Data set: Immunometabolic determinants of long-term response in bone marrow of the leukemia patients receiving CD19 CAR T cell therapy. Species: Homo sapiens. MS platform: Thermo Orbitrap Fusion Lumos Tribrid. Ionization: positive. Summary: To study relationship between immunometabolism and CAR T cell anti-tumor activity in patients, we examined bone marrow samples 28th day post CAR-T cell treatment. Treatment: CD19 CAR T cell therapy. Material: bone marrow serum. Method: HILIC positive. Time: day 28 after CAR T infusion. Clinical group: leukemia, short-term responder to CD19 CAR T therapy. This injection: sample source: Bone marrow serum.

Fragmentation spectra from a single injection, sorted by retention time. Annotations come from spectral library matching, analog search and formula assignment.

{"title": 1, "ce": 35, "parent_mz": 124.0869, "retention_time_s": 530, "charge_state": "1+", "peaks": [[42.0336,999,"C2H4N+ loss of C4H6N2"],[56.0493,90,"C3H6N+ loss of C3H4N2"],[66.0337,76,"C4H4N+ loss of C2H6N2"],[83.0600,489,"C4H7N2+ loss of C2H3N"],[107.0601,38],[124.0865,916,"precursor"]]}
Assignment: The ion is C6H10N3+. May be an in-source fragment.

{"title": 2, "ce": 35, "parent_mz": 170.0924, "retention_time_s": 531, "charge_state": "1+", "peaks": [[41.0384,42,"C3H5+"],[42.0336,65,"C2H4N+"],[56.0492,148,"C3H6N+"],[59.0601,53,"C2H7N2+"],[68.0492,336,"C4H6N+"],[70.0648,93,"C4H8N+"],[81.0444,104,"C4H5N2+ loss of C3H7NO2"],[82.0648,40,"C5H8N+ loss of C2H4N2O2"],[83.0600,536,"C4H7N2+ loss of C3H5NO2"],[95.0600,231,"C5H7N2+ loss of C2H5NO2"],[96.0678,999],[97.0757,259,"C5H9N2+ loss of C2H3NO2"],[109.0756,455,"C6H9N2+ loss of CH3NO2"],[111.0913,86],[124.0865,878,"C6H10N3+ loss of CH2O2"],[125.0705,48,"C6H9N2O+ loss of CH3NO"],[126.1022,83,"C6H12N3+ loss of CO2"],[170.0919,214,"precursor"]]}
Assignment: [M+H]+ of 1-Methyl-L-histidine (C7H11N3O2); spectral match. Cn1cnc(CC(N)C(=O)O)c1

{"title": 3, "ce": 35, "parent_mz": 176.1030, "retention_time_s": 531, "charge_state": "1+", "peaks": [[43.0177,37],[62.9815,56],[70.0648,999,"C4H8N+"],[87.0437,77],[98.0596,74],[113.0705,193,"C5H9N2O+ loss of CH5NO2"],[115.0860,46,"C5H11N2O+ loss of CH3NO2"],[116.0702,35,"C5H10NO2+ loss of CH4N2O"],[159.0758,65,"C6H11N2O3+ loss of NH3"]]}
Assignment: Putatively Citrulline (C6H13N3O3, [M+H]+): NC(CCCNC(N)=O)C(=O)O

{"title": 4, "ce": 35, "parent_mz": 264.1595, "retention_time_s": 532, "charge_state": "1+", "peaks": [[70.0648,67,"C4H8N+"],[88.0754,532,"C4H10NO+"],[109.0644,73,"C7H9O+"],[121.0644,267,"C8H9O+"],[128.1066,279,"C7H14NO+"],[149.0958,999,"C10H13O+"],[177.0908,31],[264.1592,140,"precursor"]]}
Assignment: Likely formula C15H21NO3 ([M+H]+, ion C15H22NO3+). Likely class: Organooxygen compounds.
Ranked candidates for C15H21NO3 [M+H]+: 0.49 1-(4-methoxyphenyl)-2-methyl-2-morpholin-4-ylpropan-1-one, COc1ccc(C(=O)C(C)(C)N2CCOCC2)cc1; 0.26 1-(3-methoxyphenyl)-2-methyl-2-morpholin-4-ylpropan-1-one, COc1cccc(C(=O)C(C)(C)N2CCOCC2)c1; 0.25 other

{"title": 5, "ce": 35, "parent_mz": 125.1073, "retention_time_s": 533, "charge_state": "1+", "peaks": [[41.0385,50,"C3H5+ loss of C4H8N2"],[42.0336,116,"C2H4N+ loss of C5H9N"],[57.0696,176,"C4H9+ loss of C3H4N2"],[61.0917,37],[69.0444,485,"C3H5N2+ loss of C4H8"],[77.0887,23],[80.0492,47,"C5H6N+ loss of C2H7N"],[81.0445,43,"C4H5N2+ loss of C3H8"],[83.0599,41,"C4H7N2+ loss of C3H6"],[95.0599,163,"C5H7N2+ loss of C2H6"],[96.0678,177],[97.0755,94,"C5H9N2+ loss of C2H4"],[104.0661,23],[107.0603,47],[109.0757,239,"C6H9N2+ loss of CH4"],[110.0834,232],[122.9368,24],[125.1069,999,"precursor"]]}
Assignment: The ion is C7H13N2+.

{"title": 6, "ce": 35, "parent_mz": 106.0862, "retention_time_s": 533, "charge_state": "1+", "peaks": [[41.0385,45,"C3H5+ loss of CH7NO2"],[42.0337,382,"C2H4N+ loss of C2H8O2"],[44.0493,533,"C2H6N+ loss of C2H6O2"],[45.0333,589,"C2H5O+ loss of C2H7NO"],[60.0442,59],[68.0494,40],[70.0648,999,"C4H8N+ loss of 2 H2O"],[88.0754,798,"C4H10NO+ loss of H2O"],[106.0859,457,"precursor"]]}
Assignment: [M+H]+ of Diethanolamine (C4H11NO2); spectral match. OCCNCCO

{"title": 7, "ce": 35, "parent_mz": 156.0768, "retention_time_s": 533, "charge_state": "1+", "peaks": [[56.0492,106,"C3H6N+"],[68.0492,43,"C4H6N+ loss of C2H4N2O2"],[81.0444,53,"C4H5N2+ loss of C2H5NO2"],[82.0522,144],[83.0600,436,"C4H7N2+ loss of C2H3NO2"],[86.0961,63],[93.0443,251,"C5H5N2+ loss of CH5NO2"],[95.0600,122,"C5H7N2+ loss of CH3NO2"],[110.0709,999,"C5H8N3+ histidine immonium"],[156.0763,58,"precursor"]]}
Assignment: Level 2: histidine | C6H9N3O2 | [M+H]+ | NC(Cc1cnc[nH]1)C(=O)O Isomers are not excluded.

{"title": 8, "ce": 35, "parent_mz": 116.0706, "retention_time_s": 534, "charge_state": "1+", "peaks": [[70.0648,999,"C4H8N+ loss of CH2O2"],[116.0702,54,"precursor"]]}
Assignment: The ion is C5H10NO2+. May be an in-source fragment.

{"title": 9, "ce": 35, "parent_mz": 147.0764, "retention_time_s": 534, "charge_state": "1+", "peaks": [[41.0384,53],[56.0492,132,"C3H6N+ loss of C2H5NO3"],[64.9269,44],[84.0440,999,"C4H6NO+ loss of CH5NO2"],[84.0804,42],[130.0494,166,"C5H8NO3+ loss of NH3"]]}
Assignment: Glutamine, C5H10N2O3, [M+H]+, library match (level 2). SMILES N=C(O)CCC(N)C(=O)O

{"title": 10, "ce": 35, "parent_mz": 133.0607, "retention_time_s": 535, "charge_state": "1+", "peaks": [[44.0494,127,"C2H6N+ loss of C2H3NO3"],[45.0333,498,"C2H5O+ loss of C2H4N2O2"],[70.0648,711],[74.0234,883,"C2H4NO2+ loss of C2H5NO"],[76.0390,999,"C2H6NO2+ loss of C2H3NO"],[87.0550,228,"C3H7N2O+ loss of CH2O2"],[94.0849,97]]}
Assignment: Likely formula C4H8N2O3 ([M+H]+, ion C4H9N2O3+).
Ranked candidates for C4H8N2O3 [M+H]+: 0.38 Glycyl-glycine, NCC(=O)NCC(=O)O; 0.62 other

{"title": 11, "ce": 35, "parent_mz": 110.0712, "retention_time_s": 535, "charge_state": "1+", "peaks": [[56.0492,728,"C3H6N+ loss of C2H2N2"],[66.0335,38],[68.9944,57],[69.0444,34],[81.0444,141,"C4H5N2+ loss of CH3N"],[82.0522,148],[83.0601,999,"C4H7N2+ loss of HCN"],[93.0444,515,"C5H5N2+ loss of NH3"],[110.0709,678,"precursor"]]}
Assignment: The ion is C5H8N3+. May be an in-source fragment.

{"title": 12, "ce": 35, "parent_mz": 235.1806, "retention_time_s": 535, "charge_state": "1+", "peaks": [[58.0649,53,"C3H8N+"],[86.0961,999,"C5H12N+"],[87.0995,579]]}
Assignment: Likely formula C14H22N2O ([M+H]+, ion C14H23N2O+).

{"title": 13, "ce": 35, "parent_mz": 111.0553, "retention_time_s": 536, "charge_state": "1+", "peaks": [[42.0336,45,"C2H4N+ loss of C3H3NO"],[54.0335,49,"C3H4N+ loss of C2H3NO"],[55.0414,32],[56.0492,135,"C3H6N+ loss of C2HNO"],[57.0526,52],[81.0444,176,"C4H5N2+ loss of CH2O"],[82.0522,999],[83.0600,604,"C4H7N2+ loss of CO"],[84.0634,129],[94.0477,69],[111.0548,436,"precursor"]]}
Assignment: Likely formula C5H6N2O ([M+H]+, ion C5H7N2O+).
Ranked candidates for C5H6N2O [M+H]+: 0.49 Imidazole-4-acetaldehyde, O=CCc1c[nH]cn1; 0.51 other

{"title": 14, "ce": 35, "parent_mz": 203.1502, "retention_time_s": 536, "charge_state": "1+", "peaks": [[70.0649,999,"C4H8N+"],[71.0601,434,"C3H7N2+"],[72.0805,44,"C4H10N+"],[88.0866,130,"C3H10N3+"],[115.0863,70,"C5H11N2O+ loss of C3H8N2O"],[116.0703,227,"C5H10NO2+ loss of C3H9N3"],[133.0968,39,"C5H13N2O2+ loss of C3H6N2"],[172.1077,44,"C7H14N3O2+ loss of CH5N"],[203.1500,54,"precursor"]]}
Assignment: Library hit: Symmetric dimethylarginine; C8H18N4O2; [M+H]+; CN=C(NC)NCCCC(N)C(=O)O. Ambiguous: N,N-dimethylarginine (CN(C)C(=N)NCCCC(N)C(=O)O) fits too.

{"title": 15, "ce": 35, "parent_mz": 264.1595, "retention_time_s": 537, "charge_state": "1+", "peaks": [[70.0648,60,"C4H8N+"],[88.0754,531,"C4H10NO+"],[109.0644,81,"C7H9O+"],[121.0644,250,"C8H9O+"],[128.1066,267,"C7H14NO+"],[149.0957,999,"C10H13O+"],[177.0906,36],[264.1591,145,"precursor"]]}
Assignment: The ion is C15H22NO3+. Likely class: Organooxygen compounds.

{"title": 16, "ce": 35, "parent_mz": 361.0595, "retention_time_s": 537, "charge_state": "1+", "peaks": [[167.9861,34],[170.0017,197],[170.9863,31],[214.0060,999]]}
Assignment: Unknown.

{"title": 17, "ce": 35, "parent_mz": 203.1502, "retention_time_s": 538, "charge_state": "1+", "peaks": [[46.0649,150,"C2H8N+"],[47.0683,48],[70.0648,999,"C4H8N+"],[71.0601,410,"C3H7N2+"],[71.0682,666],[72.0572,44],[72.0634,215],[72.0805,53,"C4H10N+"],[84.0805,47,"C5H10N+"],[85.0282,49,"C4H5O2+"],[85.0837,76],[88.0866,196,"C3H10N3+"],[89.0899,124],[115.0861,43,"C5H11N2O+ loss of C3H8N2O"],[116.0703,150,"C5H10NO2+ loss of C3H9N3"],[116.0895,51],[117.0735,214],[159.1319,52]]}
Assignment: Likely formula C8H18N4O2 ([M+H]+, ion C8H19N4O2+). Likely class: Carboxylic acids and derivatives.
Ranked candidates for C8H18N4O2 [M+H]+: 0.37 Symmetric dimethylarginine, CN=C(NC)NCCCC(N)C(=O)O; 0.05 C[N+](C)=C(N)NCCCC(N)C(=O)[O-]; 0.58 other

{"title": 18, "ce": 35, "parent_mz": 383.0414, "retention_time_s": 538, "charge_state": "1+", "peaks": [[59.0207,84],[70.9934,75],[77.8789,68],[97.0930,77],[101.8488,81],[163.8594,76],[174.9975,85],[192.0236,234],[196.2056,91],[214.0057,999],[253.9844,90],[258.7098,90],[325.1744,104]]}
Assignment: Unassigned.

{"title": 19, "ce": 35, "parent_mz": 147.0765, "retention_time_s": 538, "charge_state": "1+", "peaks": [[41.0384,53],[56.0492,123,"C3H6N+ loss of C2H5NO3"],[84.0440,999,"C4H6NO+ loss of CH5NO2"],[84.0804,67],[130.0494,148,"C5H8NO3+ loss of NH3"]]}
Assignment: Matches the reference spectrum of Glutamine. Formula C5H10N2O3, ion [M+H]+, structure N=C(O)CCC(N)C(=O)O.

{"title": 20, "ce": 35, "parent_mz": 106.0862, "retention_time_s": 539, "charge_state": "1+", "peaks": [[41.0384,44,"C3H5+ loss of CH7NO2"],[42.0336,390,"C2H4N+ loss of C2H8O2"],[44.0493,475,"C2H6N+ loss of C2H6O2"],[45.0333,580,"C2H5O+ loss of C2H7NO"],[60.0441,262],[65.0384,31],[68.0492,40],[70.0648,999,"C4H8N+ loss of 2 H2O"],[88.0753,717,"C4H10NO+ loss of H2O"],[106.0859,559,"precursor"]]}
Assignment: [M+H]+, C4H11NO2, OCCNCCO, Diethanolamine [level 2] Regioisomers cannot be ruled out by MS2.

{"title": 21, "ce": 35, "parent_mz": 116.0705, "retention_time_s": 539, "charge_state": "1+", "peaks": [[56.0492,36],[70.0648,999,"C4H8N+ loss of CH2O2"],[116.0701,57,"precursor"]]}
Assignment: The ion is C5H10NO2+. May be an in-source fragment.

{"title": 22, "ce": 35, "parent_mz": 170.0923, "retention_time_s": 539, "charge_state": "1+", "peaks": [[41.0384,87,"C3H5+"],[46.0649,114,"C2H8N+"],[55.0540,60,"C4H7+"],[56.0492,137,"C3H6N+"],[68.0492,64,"C4H6N+"],[69.0525,68],[72.0441,165,"C3H6NO+ loss of C4H6N2O"],[83.0600,88,"C4H7N2+ loss of C3H5NO2"],[84.0440,999,"C4H6NO+ loss of C3H6N2O"],[89.0705,71,"C3H9N2O+ loss of C4H3NO"],[96.0634,57],[96.0678,157],[97.0712,385],[98.0790,79],[110.0789,158],[125.0898,204],[126.0908,62],[130.0494,187]]}
Assignment: The ion is C7H12N3O2+.
Ranked candidates: 0.46 3-methylhistidine, C[n+]1c[nH]cc1CC(N)C(=O)O as [M+H]+; 0.20 1-Methyl-L-histidine, Cn1cnc(CC(N)C(=O)O)c1 as [M+H]+; 0.34 other

{"title": 23, "ce": 35, "parent_mz": 125.1073, "retention_time_s": 539, "charge_state": "1+", "peaks": [[41.0384,61,"C3H5+ loss of C4H8N2"],[42.0337,118,"C2H4N+ loss of C5H9N"],[56.0492,46,"C3H6N+ loss of C4H7N"],[57.0696,246,"C4H9+ loss of C3H4N2"],[61.0917,42],[69.0444,537,"C3H5N2+ loss of C4H8"],[80.0492,65,"C5H6N+ loss of C2H7N"],[81.0444,86,"C4H5N2+ loss of C3H8"],[83.0601,80,"C4H7N2+ loss of C3H6"],[84.0440,81],[95.0600,171,"C5H7N2+ loss of C2H6"],[96.0678,391],[97.0756,285,"C5H9N2+ loss of C2H4"],[107.0600,62],[109.0757,224,"C6H9N2+ loss of CH4"],[110.0834,240],[122.9494,39],[125.1069,999,"precursor"]]}
Assignment: The ion is C7H13N2+. Likely class: Azoles.

{"title": 24, "ce": 35, "parent_mz": 124.0868, "retention_time_s": 540, "charge_state": "1+", "peaks": [[42.0336,763,"C2H4N+ loss of C4H6N2"],[45.9758,41],[56.0492,316,"C3H6N+ loss of C3H4N2"],[66.0336,50,"C4H4N+ loss of C2H6N2"],[69.0446,53],[81.0445,74,"C4H5N2+ loss of C2H5N"],[82.0522,85],[83.0600,785,"C4H7N2+ loss of C2H3N"],[95.0599,54,"C5H7N2+ loss of CH3N"],[96.0680,83],[97.0756,72,"C5H9N2+ loss of HCN"],[105.9609,35],[124.0865,999,"precursor"]]}
Assignment: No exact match. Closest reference: 2,3,5-Trimethylpyrazine, Cc1cnc(C)c(C)n1 ([M+H]+ 123.0917), shifted by +0.9952 (+N -CH). Ion C6H10N3+, neutral C6H9N3. The scaffold is a hypothesis.

{"title": 25, "ce": 35, "parent_mz": 111.0552, "retention_time_s": 540, "charge_state": "1+", "peaks": [[55.0414,31],[56.0492,104,"C3H6N+ loss of C2HNO"],[57.0526,34],[81.0444,179,"C4H5N2+ loss of CH2O"],[82.0522,999],[83.0600,524,"C4H7N2+ loss of CO"],[84.0633,62],[111.0548,446,"precursor"]]}
Assignment: Likely formula C5H6N2O ([M+H]+, ion C5H7N2O+).
Ranked candidates for C5H6N2O [M+H]+: 0.49 Imidazole-4-acetaldehyde, O=CCc1c[nH]cn1; 0.51 other

{"title": 26, "ce": 35, "parent_mz": 235.1805, "retention_time_s": 541, "charge_state": "1+", "peaks": [[58.0649,54,"C3H8N+"],[86.0961,999,"C5H12N+"],[87.0994,504]]}
Assignment: Likely formula C14H22N2O ([M+H]+, ion C14H23N2O+).

{"title": 27, "ce": 35, "parent_mz": 84.0443, "retention_time_s": 541, "charge_state": "1+", "peaks": [[41.0384,61,"C3H5+ loss of HNCO"],[42.0336,999,"C2H4N+ loss of C2H2O"],[43.0176,479,"C2H3O+ loss of C2H3N"],[43.0370,202],[56.0492,278,"C3H6N+ loss of CO"],[84.0440,275,"precursor"]]}
Assignment: The ion is C4H6NO+.

{"title": 28, "ce": 35, "parent_mz": 148.0604, "retention_time_s": 541, "charge_state": "1+", "peaks": [[41.0384,56,"C3H5+"],[56.0492,171,"C3H6N+ loss of C2H4O4"],[84.0441,999,"C4H6NO+ loss of CH2O2 + H2O"],[102.0546,98,"C4H8NO2+ loss of CH2O2"],[130.0494,49]]}
Assignment: Neutral formula C5H9NO4 ([M+H]+); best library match glutamic acid, SMILES NC(CCC(=O)O)C(=O)O. Regioisomers cannot be ruled out by MS2.

{"title": 29, "ce": 35, "parent_mz": 264.1594, "retention_time_s": 542, "charge_state": "1+", "peaks": [[70.0648,72,"C4H8N+"],[88.0753,547,"C4H10NO+"],[109.0644,68,"C7H9O+"],[121.0644,255,"C8H9O+"],[128.1066,284,"C7H14NO+"],[149.0957,999,"C10H13O+"],[177.0906,36],[264.1592,137,"precursor"]]}
Assignment: The ion is C15H22NO3+.
